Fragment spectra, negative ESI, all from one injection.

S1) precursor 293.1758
193.1592 34 C13H21O-
220.1461 18 C14H20O2-•
221.1544 73 C14H21O2- (loss of C3H4O2)
236.1051 100 C13H16O4-•
249.1855 18 C16H25O2- (loss of CO2)
293.1769 58 C17H25O4- precursor
Annotation: Level 4: C17H25O4-. RT 982 s. Energy setting: 25.

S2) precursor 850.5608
255.2325 41 C16H31O2-
283.2418 25
327.2323 64 C22H31O2-
480.3077 10 C23H47NO7P-
790.5381 100 C45H77NO8P- (loss of C2H4O2)
Annotation: phosphatidylcholine; PC 16:0_22:6; C46H80NO8P; [M+HCOO]-. RT 984 s. Energy setting: 25.

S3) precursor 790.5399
92.9269 8
166.0577 10
230.2226 13
242.2238 8
244.0061 8
255.2317 12
270.1257 9 C13H21NO3P-
283.2686 49
327.2323 100 C22H31O2-
442.7916 10
480.3065 16
790.5405 63 C45H77NO8P- precursor
Annotation: Ion C45H77NO8P-, likely [M-H]- of C45H78NO8P; structure open. Class: Glycerophospholipids. RT 985 s. Energy setting: 25.

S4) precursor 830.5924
279.2327 100 C18H31O2-
281.2493 10 C18H33O2-
283.2639 40 C18H35O2-
301.2219 18
508.3396 7 C25H51NO7P-
770.5696 68 C43H81NO8P- (loss of C2H4O2)
Annotation: Fragments are those of a phosphatidylcholine. Mass fits PC 18:0_18:2, C44H84NO8P, as [M+HCOO]-. RT 985 s. Energy setting: 25.

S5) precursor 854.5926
119.0414 8
153.0795 7
283.2640 32 C18H35O2-
301.2256 9
303.2328 100 C20H31O2-
312.2596 9
377.0719 10
593.2958 9
657.2534 9
794.5680 70 C45H81NO8P- (loss of C2H4O2)
Annotation: Fragments are those of a phosphatidylcholine. Mass fits PC 18:0_20:4, C46H84NO8P, as [M+HCOO]-. RT 988 s. Energy setting: 25.

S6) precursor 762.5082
140.0113 9 C2H7NO4P-
151.1543 7
228.9404 14
229.1947 8
255.2337 71 C16H31O2-
283.2439 45 C21H31-
301.2206 9
327.2328 100 C22H31O2-
357.3209 7
409.7925 8
440.4064 8
452.2794 23 C28H38NO4-
454.8354 8
637.6465 8
762.5094 57 C43H73NO8P- precursor
Annotation: Head-group and chain ions give phosphatidylethanolamine: PE 16:0_22:6, C43H74NO8P, [M-H]-. Double-bond positions are not determined. RT 988 s. Energy setting: 25.

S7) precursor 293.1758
193.1592 39 C13H21O-
220.1465 19 C14H20O2-•
221.1541 72 C14H21O2- (loss of C3H4O2)
236.1050 100 C13H16O4-•
249.1859 21 C16H25O2- (loss of CO2)
293.1768 66 C17H25O4- precursor
Annotation: Level 4: C17H25O4-. RT 989 s. Energy setting: 25.

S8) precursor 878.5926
131.0884 30
168.0432 41 C4H11NO4P-
226.1247 27
255.2323 28 C16H31O2-
283.2664 65
301.2171 100 C20H29O2-
327.2322 91 C22H31O2-
700.5622 42 C44H76O6-•
818.5715 84 C47H81NO8P- (loss of C2H4O2)
Annotation: Ion C49H85NO10P-, likely [M+HCOO]- of C48H84NO8P; structure open. RT 990 s. Energy setting: 25.

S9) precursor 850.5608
255.2330 65 C16H31O2-
283.2425 31 C21H31-
327.2324 80 C22H31O2-
333.7059 11
397.0518 10
480.3052 15
790.5372 100 C45H77NO8P- (loss of C2H4O2)
Annotation: Head-group and chain ions give phosphatidylcholine: PC 16:0_22:6, C46H80NO8P, [M+HCOO]-. RT 992 s. Energy setting: 25.

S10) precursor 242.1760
174.9555 6
225.1488 15 C13H21O3- (loss of NH3)
238.1226 5
242.1759 100 C13H24NO3- precursor
Annotation: Ion formula C13H24NO3-; adduct and structure open. RT 993 s. Energy setting: 25.

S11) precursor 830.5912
110.9447 12
210.2592 12
279.2334 100 C18H31O2-
283.2638 28 C18H35O2-
285.8857 14
308.2420 12
516.7573 14
703.5312 14 C42H74NO5P-•
770.5686 59 C43H81NO8P- (loss of C2H4O2)
Annotation: [M+HCOO]- of PC 18:0_18:2, C44H84NO8P (rule-based lipid annotation). RT 994 s. Energy setting: 25.

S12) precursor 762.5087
197.2298 9
255.2327 79 C16H31O2-
279.0308 10
283.2432 34 C21H31-
301.2097 29
327.2329 100 C22H31O2-
452.2791 18
762.5102 47 C43H73NO8P- precursor
Annotation: Ion C43H73NO8P-, likely [M-H]- of C43H74NO8P; structure open. Class: Glycerophospholipids. RT 995 s. Energy setting: 25.

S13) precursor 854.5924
93.9702 10
144.9160 9
179.1321 12 C11H17NO-•
228.9329 13
283.2639 44 C18H35O2-
303.2325 100 C20H31O2-
458.1126 11
794.5712 63 C45H81NO8P- (loss of C2H4O2)
Annotation: PC 18:0_20:4, C46H84NO8P, [M+HCOO]-; phosphatidylcholine by its class-specific fragments. RT 996 s. Energy setting: 25.

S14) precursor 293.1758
193.1591 34 C13H21O-
220.1460 14 C14H20O2-•
221.1542 70 C14H21O2- (loss of C3H4O2)
236.1049 100 C13H16O4-•
249.1852 19 C16H25O2- (loss of CO2)
293.1769 61 C17H25O4- precursor
Annotation: Formula only (level 4): ion C17H25O4-; adduct uncertain. RT 997 s. Energy setting: 25.

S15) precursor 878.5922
92.1240 18
110.9415 24
168.0432 24 C4H11NO4P-
174.1374 23
240.7625 22
283.2649 46 C18H35O2-
301.2249 28
302.6840 19
327.2340 100
424.7542 20
700.5485 23
791.8504 23
818.5673 90
Annotation: PC 18:0_22:6, C48H84NO8P, [M+HCOO]-; phosphatidylcholine by its class-specific fragments. Chain lengths come from the fragments; sn-positions and double-bond positions are open. RT 997 s. Energy setting: 25.

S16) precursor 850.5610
168.0430 8 C4H11NO4P-
170.8443 5
186.8785 5
229.1707 9
229.1948 9
255.2325 58 C16H31O2-
283.2431 38 C21H31-
301.2016 6 C16H29O5-
301.2363 5
303.2278 6
327.2325 100 C22H31O2-
457.8595 5
480.3102 17
522.7907 5
553.0244 6
563.4747 7
790.5408 100 C45H77NO8P- (loss of C2H4O2)
Annotation: Head-group and chain ions give phosphatidylcholine: PC 16:0_22:6, C46H80NO8P, [M+HCOO]-. RT 998 s. Energy setting: 25.

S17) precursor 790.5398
172.0512 11
255.2310 12
283.2637 50 C18H35O2-
301.2069 17
301.2399 14 C20H31NO-•
327.2321 100 C22H31O2-
368.7505 11
480.3069 29
531.5480 13
716.8766 12
730.6820 11
790.5413 52 C45H77NO8P- precursor
Annotation: Ion C45H77NO8P-, likely [M-H]- of C45H78NO8P; structure open. RT 1000 s. Energy setting: 25.

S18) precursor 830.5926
168.0412 8
279.2332 100 C18H31O2-
281.2463 12
283.2652 31
301.2158 18
508.3396 8 C25H51NO7P-
571.5942 5
770.5690 69 C43H81NO8P- (loss of C2H4O2)
Annotation: Lipid: PC 18:0_18:2 (C44H84NO8P, [M+HCOO]-). RT 1001 s. Energy setting: 25.

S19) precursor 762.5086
105.9620 6
110.9339 5
140.0110 6 C2H7NO4P-
192.9359 5
229.1946 7
255.2324 73 C16H31O2-
283.2427 36 C21H31-
295.7635 5
301.2157 6
327.2325 100 C22H31O2-
390.7134 6
452.2774 16 C21H43NO7P-
762.5074 44 C43H73NO8P- precursor
Annotation: Lipid: PE 16:0_22:6 (C43H74NO8P, [M-H]-). RT 1002 s. Energy setting: 25.

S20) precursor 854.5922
157.8752 6
168.0385 7
195.8512 6
229.7334 13
240.7907 6
283.2634 37 C18H35O2-
301.2074 8
303.2329 100 C20H31O2-
613.8293 6
794.5723 70
Annotation: PC 18:0_20:4, C46H84NO8P, [M+HCOO]-; phosphatidylcholine by its class-specific fragments. RT 1003 s. Energy setting: 25.

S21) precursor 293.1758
193.1593 39 C13H21O-
220.1465 18 C14H20O2-•
221.1543 67 C14H21O2- (loss of C3H4O2)
236.1050 100 C13H16O4-•
249.1854 22 C16H25O2- (loss of CO2)
293.1770 65 C17H25O4- precursor
Annotation: Level 4: C17H25O4-. RT 1004 s. Energy setting: 25.

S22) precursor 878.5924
96.0769 24
110.9426 40
144.9026 30
197.2283 29
210.1794 32
283.2654 44
323.0678 27 C15H16O6P-
327.2323 100 C22H31O2-
700.5635 36 C40H79NO6P-
818.5661 89
Annotation: phosphatidylcholine; PC 18:0_22:6; C48H84NO8P; [M+HCOO]-. Chain lengths come from the fragments; sn-positions and double-bond positions are open. RT 1004 s. Energy setting: 25.

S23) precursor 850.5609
76.9664 6
146.9377 6
168.0420 6
211.2369 6
222.0129 6
229.1829 7
255.2323 67 C16H31O2-
283.2432 32 C21H31-
301.2184 10
327.2326 98 C22H31O2-
396.9536 7
480.3116 20 C30H42NO4-
489.4810 6
790.5422 100
791.7585 6
Annotation: [M+HCOO]- of PC 16:0_22:6, C46H80NO8P (rule-based lipid annotation). RT 1005 s. Energy setting: 25.

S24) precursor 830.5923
279.2325 100 C18H31O2-
281.2465 6
283.2637 40 C18H35O2-
508.3430 5
770.5703 60 C43H81NO8P- (loss of C2H4O2)
Annotation: Fragments are those of a phosphatidylcholine. Mass fits PC 18:0_18:2, C44H84NO8P, as [M+HCOO]-. RT 1008 s. Energy setting: 25.

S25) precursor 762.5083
192.9704 7
229.8194 11
255.2325 70 C16H31O2-
283.2422 39 C21H31-
327.2332 100 C22H31O2-
452.2784 19 C21H43NO7P-
762.5118 54 C43H73NO8P- precursor
Annotation: Ion C43H73NO8P-, likely [M-H]- of C43H74NO8P; structure open. Class: Glycerophospholipids. RT 1009 s. Energy setting: 25.

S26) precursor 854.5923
110.9409 12
229.7402 17
283.2639 38 C18H35O2-
303.2329 100 C20H31O2-
794.5738 77
Annotation: Lipid: PC 18:0_20:4 (C46H84NO8P, [M+HCOO]-). RT 1010 s. Energy setting: 25.

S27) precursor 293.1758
193.1592 35 C13H21O-
220.1465 16 C14H20O2-•
221.1542 72 C14H21O2- (loss of C3H4O2)
236.1050 100 C13H16O4-•
249.1853 19 C16H25O2- (loss of CO2)
293.1762 56 C17H25O4- precursor
Annotation: Precursor ion composition C17H25O4-; no structure assigned. RT 1011 s. Energy setting: 25.

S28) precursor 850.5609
130.0177 14
229.2142 31
229.9906 14
255.2326 85 C16H31O2-
283.2414 29
327.2315 100
787.4198 18
790.5370 98 C45H77NO8P- (loss of C2H4O2)
Annotation: Fragments are those of a phosphatidylcholine. Mass fits PC 16:0_22:6, C46H80NO8P, as [M+HCOO]-. RT 1013 s. Energy setting: 25.

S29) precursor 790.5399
110.9322 19
216.1510 19 C15H20O-•
228.7764 36
255.2334 21 C16H31O2-
283.2642 58 C18H35O2-
301.2223 21
327.2333 100 C22H31O2-
790.5339 73 C45H77NO8P- precursor
Annotation: Ion C45H77NO8P-, likely [M-H]- of C45H78NO8P; structure open. Class: Glycerophospholipids. RT 1014 s. Energy setting: 25.

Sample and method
Instrument: Thermo Q Exactive Plus Orbitrap
Run type: pooled QC
Method: negative mode, reversed phase C18
Sample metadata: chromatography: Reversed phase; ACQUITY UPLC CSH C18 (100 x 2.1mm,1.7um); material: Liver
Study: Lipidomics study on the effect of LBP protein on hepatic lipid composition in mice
